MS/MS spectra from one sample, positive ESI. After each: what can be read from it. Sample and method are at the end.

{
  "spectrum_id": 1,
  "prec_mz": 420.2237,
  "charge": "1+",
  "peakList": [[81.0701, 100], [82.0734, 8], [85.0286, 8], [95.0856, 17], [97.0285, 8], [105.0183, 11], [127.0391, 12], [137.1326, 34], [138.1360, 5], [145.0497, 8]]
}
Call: Likely formula C19H30O9 ([M+NH4]+, ion C19H34NO9+). Elutes at 3.6 min.
Peaks: 81.0701: C6H9+ | 85.0286: C4H5O2+ | 95.0856: C7H11+ | 97.0285: C5H5O2+ | 105.0183: C3H5O4+ | 127.0391: C6H7O3+ | 137.1326: C10H17+ | 145.0497: C6H9O4+
Chance of each structure for C19H30O9 [M+NH4]+: C=CC(C)(CCC=C(C)C)OC1OC(COC(=O)CC(=O)O)C(O)C(O)C1O 44% | CC(C)=CCCC(C)=CCOC1OC(COC(=O)CC(=O)O)C(O)C(O)C1O 33% | not listed 23%

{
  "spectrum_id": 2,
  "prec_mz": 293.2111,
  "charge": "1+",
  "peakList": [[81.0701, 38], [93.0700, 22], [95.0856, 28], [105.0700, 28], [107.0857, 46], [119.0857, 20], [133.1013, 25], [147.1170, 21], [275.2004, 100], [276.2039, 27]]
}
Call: The ion is C18H29O3+. Class: Fatty Acyls. Elutes at 3.6 min.
Peaks: 81.0701: C6H9+ | 93.0700: C7H9+ | 95.0856: C7H11+ | 105.0700: C8H9+ | 107.0857: C8H11+ | 119.0857: C9H11+ | 133.1013: C10H13+ | 147.1170: C11H15+ | 275.2004: C18H27O2+ loss of H2O

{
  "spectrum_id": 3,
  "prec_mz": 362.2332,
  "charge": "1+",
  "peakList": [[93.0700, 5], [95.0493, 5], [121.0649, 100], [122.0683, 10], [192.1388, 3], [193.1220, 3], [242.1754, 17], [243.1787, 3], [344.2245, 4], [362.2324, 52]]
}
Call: Likely formula C21H31NO4 ([M+H]+, ion C21H32NO4+). Elutes at 3.6 min.
Peaks: 93.0700: C7H9+ | 95.0493: C6H7O+ | 121.0649: C8H9O+ | 242.1754: C13H24NO3+ | 344.2245: C21H30NO3+ loss of H2O | 362.2324: C21H32NO4+ precursor

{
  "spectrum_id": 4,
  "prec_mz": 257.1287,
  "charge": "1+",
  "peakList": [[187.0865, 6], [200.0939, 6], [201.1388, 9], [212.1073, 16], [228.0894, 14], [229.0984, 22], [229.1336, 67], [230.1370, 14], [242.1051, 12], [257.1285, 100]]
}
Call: The ion is C15H17N2O2+. Elutes at 3.6 min.
Peaks: 187.0865: C11H11N2O+ loss of C4H6O | 201.1388: C13H17N2+ loss of C2O2 | 212.1073: C14H14NO+ loss of CH3NO | 228.0894: C13H12N2O2+• | 229.0984: C13H13N2O2+ loss of C2H4 | 229.1336: C14H17N2O+ loss of CO | 242.1051: C14H14N2O2+• | 257.1285: C15H17N2O2+ precursor

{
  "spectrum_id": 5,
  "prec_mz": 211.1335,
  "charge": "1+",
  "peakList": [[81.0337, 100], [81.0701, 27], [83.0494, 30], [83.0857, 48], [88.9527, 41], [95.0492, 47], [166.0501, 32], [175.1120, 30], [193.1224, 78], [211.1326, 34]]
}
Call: The ion is C12H19O3+. Elutes at 3.6 min.
Peaks: 81.0337: C5H5O+ | 81.0701: C6H9+ | 83.0494: C5H7O+ | 83.0857: C6H11+ | 95.0492: C6H7O+ | 175.1120: C12H15O+ loss of 2 H2O | 193.1224: C12H17O2+ loss of H2O | 211.1326: C12H19O3+ precursor

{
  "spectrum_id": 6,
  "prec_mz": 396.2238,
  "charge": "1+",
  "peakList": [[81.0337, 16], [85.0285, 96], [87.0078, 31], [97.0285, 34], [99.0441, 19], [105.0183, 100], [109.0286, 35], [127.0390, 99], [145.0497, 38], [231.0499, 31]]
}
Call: Likely formula C17H30O9 ([M+NH4]+, ion C17H34NO9+). Class: Fatty Acyls. Elutes at 3.6 min.
Peaks: 81.0337: C5H5O+ | 85.0285: C4H5O2+ | 87.0078: C3H3O3+ | 97.0285: C5H5O2+ | 99.0441: C5H7O2+ | 105.0183: C3H5O4+ | 109.0286: C6H5O2+ | 127.0390: C6H7O3+ | 145.0497: C6H9O4+
Chance of each structure for C17H30O9 [M+NH4]+: CCCCCCCCOC1OC(COC(=O)CC(=O)O)C(O)C(O)C1O (in silico) 17% | not listed 83%

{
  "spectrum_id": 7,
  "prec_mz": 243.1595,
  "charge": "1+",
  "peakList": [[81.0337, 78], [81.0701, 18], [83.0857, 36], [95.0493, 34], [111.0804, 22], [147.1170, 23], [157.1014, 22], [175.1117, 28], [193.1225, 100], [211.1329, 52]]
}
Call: Likely formula C13H22O4 ([M+H]+, ion C13H23O4+). Elutes at 3.7 min.
Peaks: 81.0337: C5H5O+ | 81.0701: C6H9+ | 83.0857: C6H11+ | 95.0493: C6H7O+ | 111.0804: C7H11O+ | 147.1170: C11H15+ loss of C2H8O4 | 157.1014: C12H13+ loss of CH10O4 | 175.1117: C12H15O+ loss of CH8O3 | 193.1225: C12H17O2+ loss of CH6O2 | 211.1329: C12H19O3+ loss of CH4O

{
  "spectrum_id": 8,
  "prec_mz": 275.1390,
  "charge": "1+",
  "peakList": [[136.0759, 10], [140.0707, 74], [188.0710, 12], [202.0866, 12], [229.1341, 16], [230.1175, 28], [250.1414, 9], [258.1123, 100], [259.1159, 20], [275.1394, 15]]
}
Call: The ion is C15H19N2O3+. Elutes at 3.7 min.
Peaks: 136.0759: C8H10NO+ | 140.0707: C7H10NO2+ | 188.0710: C11H10NO2+ loss of C4H9NO | 202.0866: C12H12NO2+ loss of C3H7NO | 229.1341: C14H17N2O+ loss of CH2O2 | 230.1175: C14H16NO2+ loss of CH3NO | 258.1123: C15H16NO3+ loss of NH3 | 275.1394: C15H19N2O3+ precursor

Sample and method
Organism: Zea mays
Acquired on: Q-Exactive
Preparation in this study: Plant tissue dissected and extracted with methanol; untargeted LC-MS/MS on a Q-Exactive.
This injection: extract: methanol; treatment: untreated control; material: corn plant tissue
Data set: Corn-Bacillus Interaction V
MassIVE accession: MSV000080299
